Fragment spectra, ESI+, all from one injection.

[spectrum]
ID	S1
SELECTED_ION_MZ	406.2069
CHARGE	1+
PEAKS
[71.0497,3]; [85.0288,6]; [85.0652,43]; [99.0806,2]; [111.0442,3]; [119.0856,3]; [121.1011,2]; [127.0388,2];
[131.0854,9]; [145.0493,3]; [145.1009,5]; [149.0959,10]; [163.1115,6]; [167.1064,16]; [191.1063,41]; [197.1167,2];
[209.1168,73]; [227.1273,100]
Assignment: [M+NH4]+, C18H28O9, O=C(O)CC1CCC(=O)C1CC=CCCOC1OC(CO)C(O)C(O)C1O, 12:4+3O fatty acyl hexoside [level 2] Isomers are not excluded. Class: Lipids and lipid-like molecules > Fatty Acyls. Elutes at 3.9 min.
Peak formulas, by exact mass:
- 71.0497 = C4H7O+
- 85.0288 = C4H5O2+
- 85.0652 = C5H9O+
- 99.0806 = C6H11O+
- 111.0442 = C6H7O2+
- 127.0388 = C6H7O3+
- 131.0854 = C10H11+
- 145.0493 = C6H9O4+
- 145.1009 = C11H13+
- 149.0959 = C10H13O+
- 163.1115 = C11H15O+
- 167.1064 = C10H15O2+
- 191.1063 = C12H15O2+
- 197.1167 = C11H17O3+
- 209.1168 = C12H17O3+
- 227.1273 = C12H19O4+

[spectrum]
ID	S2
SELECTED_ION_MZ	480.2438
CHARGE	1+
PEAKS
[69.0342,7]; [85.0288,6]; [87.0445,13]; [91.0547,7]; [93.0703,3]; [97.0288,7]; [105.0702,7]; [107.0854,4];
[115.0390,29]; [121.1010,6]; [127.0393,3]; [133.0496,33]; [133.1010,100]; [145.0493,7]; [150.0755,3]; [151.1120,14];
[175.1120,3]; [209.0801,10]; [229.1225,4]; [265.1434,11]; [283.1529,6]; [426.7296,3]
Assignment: C21H38NO11+; most likely C21H34O11 as [M+NH4]+. No structure assigned. Likely class: Prenol lipids. Estimated probability 0.98. Elutes at 3.9 min.
Peak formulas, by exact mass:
- 69.0342 = C4H5O+
- 85.0288 = C4H5O2+
- 87.0445 = C4H7O2+
- 91.0547 = C7H7+
- 97.0288 = C5H5O2+
- 105.0702 = C8H9+
- 107.0854 = C8H11+
- 115.0390 = C5H7O3+
- 121.1010 = C9H13+
- 133.0496 = C5H9O4+
- 133.1010 = C10H13+
- 145.0493 = C6H9O4+
- 151.1120 = C10H15O+
- 209.0801 = C11H13O4+
- 229.1225 = C15H17O2+
- 283.1529 = C15H23O5+

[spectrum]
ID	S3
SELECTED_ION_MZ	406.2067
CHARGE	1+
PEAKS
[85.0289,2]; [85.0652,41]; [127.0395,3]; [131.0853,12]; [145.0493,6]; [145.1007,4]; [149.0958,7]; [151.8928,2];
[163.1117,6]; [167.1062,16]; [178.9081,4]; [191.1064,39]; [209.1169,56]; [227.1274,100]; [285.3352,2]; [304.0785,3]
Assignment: [M+NH4]+ of 12:4+3O fatty acyl hexoside (C18H28O9); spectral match. O=C(O)CC1CCC(=O)C1CC=CCCOC1OC(CO)C(O)C(O)C1O Regioisomers cannot be ruled out by MS2. Compound class: Fatty Acyls. Elutes at 3.9 min.
Peak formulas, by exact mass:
- 85.0289 = C4H5O2+
- 85.0652 = C5H9O+
- 127.0395 = C6H7O3+
- 131.0853 = C10H11+
- 145.0493 = C6H9O4+
- 145.1007 = C11H13+
- 149.0958 = C10H13O+
- 163.1117 = C11H15O+
- 167.1062 = C10H15O2+
- 191.1064 = C12H15O2+
- 209.1169 = C12H17O3+
- 227.1274 = C12H19O4+

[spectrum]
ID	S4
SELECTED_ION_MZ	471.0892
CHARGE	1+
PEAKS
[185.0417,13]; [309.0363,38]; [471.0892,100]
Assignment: C21H20NaO11+; most likely C21H20O11 as [M+Na]+. No structure assigned. Estimated probability 0.97. Elutes at 4.0 min.
Ranked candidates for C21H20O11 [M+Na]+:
- Maritimetin-6-O-glucoside, O=C1C(=Cc2ccc(O)c(O)c2)Oc2c1ccc(OC1OC(CO)C(O)C(O)C1O)c2O: 10%
- none of these: 90%
Peak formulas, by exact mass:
- 185.0417 = C6H10NaO5+
- 309.0363 = C15H10NaO6+
- 471.0892 = precursor

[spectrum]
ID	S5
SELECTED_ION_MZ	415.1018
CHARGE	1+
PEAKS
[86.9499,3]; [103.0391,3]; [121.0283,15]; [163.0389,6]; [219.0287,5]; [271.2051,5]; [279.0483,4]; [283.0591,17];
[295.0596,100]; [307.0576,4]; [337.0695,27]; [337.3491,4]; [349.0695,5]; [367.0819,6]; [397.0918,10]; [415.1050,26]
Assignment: Ion formula C21H19O9+; adduct and structure open. Estimated probability 1.00. Elutes at 4.1 min.
Peak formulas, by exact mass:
- 121.0283 = C7H5O2+
- 163.0389 = C9H7O3+
- 219.0287 = C11H7O5+
- 283.0591 = C16H11O5+
- 295.0596 = C17H11O5+
- 337.0695 = C19H13O6+
- 349.0695 = C20H13O6+
- 367.0819 = C20H15O7+
- 397.0918 = C21H17O8+
- 415.1050 = precursor

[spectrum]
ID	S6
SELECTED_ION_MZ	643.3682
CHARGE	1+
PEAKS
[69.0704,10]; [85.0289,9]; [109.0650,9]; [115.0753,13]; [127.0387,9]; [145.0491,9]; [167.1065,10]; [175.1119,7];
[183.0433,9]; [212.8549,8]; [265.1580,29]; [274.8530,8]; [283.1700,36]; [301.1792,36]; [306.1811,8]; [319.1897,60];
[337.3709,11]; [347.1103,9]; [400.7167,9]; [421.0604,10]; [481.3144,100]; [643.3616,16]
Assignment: C33H55O12+; most likely C33H54O12 as [M+H]+. No structure assigned. Likely class: Steroids and steroid derivatives. Estimated probability 0.95. Elutes at 4.1 min.
Peak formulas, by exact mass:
- 69.0704 = C5H9+
- 85.0289 = C4H5O2+
- 109.0650 = C7H9O+
- 115.0753 = C6H11O2+
- 127.0387 = C6H7O3+
- 145.0491 = C6H9O4+
- 167.1065 = C10H15O2+
- 175.1119 = C12H15O+
- 183.0433 = C12H7O2+
- 265.1580 = C19H21O+
- 283.1700 = C19H23O2+
- 301.1792 = C19H25O3+
- 319.1897 = C19H27O4+
- 481.3144 = C27H45O7+
- 643.3616 = precursor

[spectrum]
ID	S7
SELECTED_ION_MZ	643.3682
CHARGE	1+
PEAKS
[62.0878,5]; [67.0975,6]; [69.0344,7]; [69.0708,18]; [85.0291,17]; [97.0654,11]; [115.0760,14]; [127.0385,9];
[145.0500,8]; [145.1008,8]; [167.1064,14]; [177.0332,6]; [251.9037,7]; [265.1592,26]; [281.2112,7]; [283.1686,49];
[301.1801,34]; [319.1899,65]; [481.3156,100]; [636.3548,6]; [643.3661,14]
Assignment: C33H55O12+; most likely C33H54O12 as [M+H]+. No structure assigned. Likely class: Steroids and steroid derivatives. Estimated probability 0.97. Elutes at 4.2 min.
Peak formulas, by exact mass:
- 69.0344 = C4H5O+
- 69.0708 = C5H9+
- 85.0291 = C4H5O2+
- 97.0654 = C6H9O+
- 115.0760 = C6H11O2+
- 127.0385 = C6H7O3+
- 145.0500 = C6H9O4+
- 145.1008 = C11H13+
- 167.1064 = C10H15O2+
- 265.1592 = C19H21O+
- 281.2112 = C17H29O3+
- 283.1686 = C19H23O2+
- 301.1801 = C19H25O3+
- 319.1899 = C19H27O4+
- 481.3156 = C27H45O7+
- 643.3661 = precursor

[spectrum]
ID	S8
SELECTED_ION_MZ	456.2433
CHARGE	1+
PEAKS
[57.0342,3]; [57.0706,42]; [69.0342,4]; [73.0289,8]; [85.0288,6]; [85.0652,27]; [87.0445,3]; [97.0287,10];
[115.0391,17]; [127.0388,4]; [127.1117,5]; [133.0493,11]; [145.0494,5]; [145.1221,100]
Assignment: C19H38NO11+; most likely C19H34O11 as [M+NH4]+. No structure assigned. Likely class: Fatty Acyls. Estimated probability 0.99. Elutes at 4.2 min.
Peak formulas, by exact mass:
- 57.0706 = C4H9+
- 73.0289 = C3H5O2+
- 85.0288 = C4H5O2+
- 85.0652 = C5H9O+
- 97.0287 = C5H5O2+
- 115.0391 = C5H7O3+
- 127.1117 = C8H15O+
- 133.0493 = C5H9O4+
- 145.0494 = C6H9O4+
- 145.1221 = C8H17O2+

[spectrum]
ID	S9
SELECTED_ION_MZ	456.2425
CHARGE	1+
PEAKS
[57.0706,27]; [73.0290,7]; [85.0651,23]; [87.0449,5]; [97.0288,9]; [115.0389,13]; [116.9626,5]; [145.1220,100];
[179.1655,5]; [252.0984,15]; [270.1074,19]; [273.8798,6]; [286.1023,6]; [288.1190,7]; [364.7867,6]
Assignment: C19H38NO11+; most likely C19H34O11 as [M+NH4]+. No structure assigned. Likely class: Fatty Acyls. Estimated probability 0.94. Elutes at 4.2 min.
Peak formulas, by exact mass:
- 57.0706 = C4H9+
- 73.0290 = C3H5O2+
- 85.0651 = C5H9O+
- 87.0449 = C4H7O2+
- 97.0288 = C5H5O2+
- 115.0389 = C5H7O3+
- 145.1220 = C8H17O2+

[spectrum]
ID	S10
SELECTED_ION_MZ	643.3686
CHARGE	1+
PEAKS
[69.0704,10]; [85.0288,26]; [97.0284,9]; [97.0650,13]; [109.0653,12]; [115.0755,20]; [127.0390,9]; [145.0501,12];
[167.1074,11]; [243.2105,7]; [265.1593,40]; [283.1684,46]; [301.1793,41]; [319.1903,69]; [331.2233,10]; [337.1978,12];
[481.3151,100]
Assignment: C33H55O12+; most likely C33H54O12 as [M+H]+. No structure assigned. Likely class: Steroids and steroid derivatives. Estimated probability 0.98. Elutes at 4.3 min.
Peak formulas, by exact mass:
- 69.0704 = C5H9+
- 85.0288 = C4H5O2+
- 97.0284 = C5H5O2+
- 97.0650 = C6H9O+
- 109.0653 = C7H9O+
- 115.0755 = C6H11O2+
- 127.0390 = C6H7O3+
- 145.0501 = C6H9O4+
- 167.1074 = C10H15O2+
- 243.2105 = C18H27+
- 265.1593 = C19H21O+
- 283.1684 = C19H23O2+
- 301.1793 = C19H25O3+
- 319.1903 = C19H27O4+
- 481.3151 = C27H45O7+

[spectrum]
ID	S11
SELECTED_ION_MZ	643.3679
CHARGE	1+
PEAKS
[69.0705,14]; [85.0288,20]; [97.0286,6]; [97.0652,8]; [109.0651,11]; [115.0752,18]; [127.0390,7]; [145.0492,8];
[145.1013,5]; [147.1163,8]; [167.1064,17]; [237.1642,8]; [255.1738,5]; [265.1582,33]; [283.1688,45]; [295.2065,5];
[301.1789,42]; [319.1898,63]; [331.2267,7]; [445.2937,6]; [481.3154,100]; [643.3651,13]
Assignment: C33H55O12+; most likely C33H54O12 as [M+H]+. No structure assigned. Likely class: Steroids and steroid derivatives. Estimated probability 0.99. Elutes at 4.3 min.
Peak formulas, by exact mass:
- 69.0705 = C5H9+
- 85.0288 = C4H5O2+
- 97.0286 = C5H5O2+
- 97.0652 = C6H9O+
- 109.0651 = C7H9O+
- 115.0752 = C6H11O2+
- 127.0390 = C6H7O3+
- 145.0492 = C6H9O4+
- 145.1013 = C11H13+
- 147.1163 = C11H15+
- 167.1064 = C10H15O2+
- 237.1642 = C18H21+
- 255.1738 = C18H23O+
- 265.1582 = C19H21O+
- 283.1688 = C19H23O2+
- 301.1789 = C19H25O3+
- 319.1898 = C19H27O4+
- 331.2267 = C21H31O3+
- 445.2937 = C27H41O5+
- 481.3154 = C27H45O7+
- 643.3651 = precursor

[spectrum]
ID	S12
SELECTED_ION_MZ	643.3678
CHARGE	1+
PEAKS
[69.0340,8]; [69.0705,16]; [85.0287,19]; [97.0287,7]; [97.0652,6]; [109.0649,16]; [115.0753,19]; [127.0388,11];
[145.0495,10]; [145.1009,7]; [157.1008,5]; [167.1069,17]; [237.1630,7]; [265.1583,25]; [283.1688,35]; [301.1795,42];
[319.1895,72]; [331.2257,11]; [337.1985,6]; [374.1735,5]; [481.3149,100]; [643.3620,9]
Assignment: C33H55O12+; most likely C33H54O12 as [M+H]+. No structure assigned. Likely class: Steroids and steroid derivatives. Estimated probability 0.99. Elutes at 4.3 min.
Peak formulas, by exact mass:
- 69.0340 = C4H5O+
- 69.0705 = C5H9+
- 85.0287 = C4H5O2+
- 97.0287 = C5H5O2+
- 97.0652 = C6H9O+
- 109.0649 = C7H9O+
- 115.0753 = C6H11O2+
- 127.0388 = C6H7O3+
- 145.0495 = C6H9O4+
- 145.1009 = C11H13+
- 157.1008 = C12H13+
- 167.1069 = C10H15O2+
- 237.1630 = C18H21+
- 265.1583 = C19H21O+
- 283.1688 = C19H23O2+
- 301.1795 = C19H25O3+
- 319.1895 = C19H27O4+
- 331.2257 = C21H31O3+
- 481.3149 = C27H45O7+
- 643.3620 = precursor

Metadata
Species: Plectranthus bipinnatus
Acquired on: Orbitrap Fusion
Material: stem
Setting: botanical garden, adult live plants
Study: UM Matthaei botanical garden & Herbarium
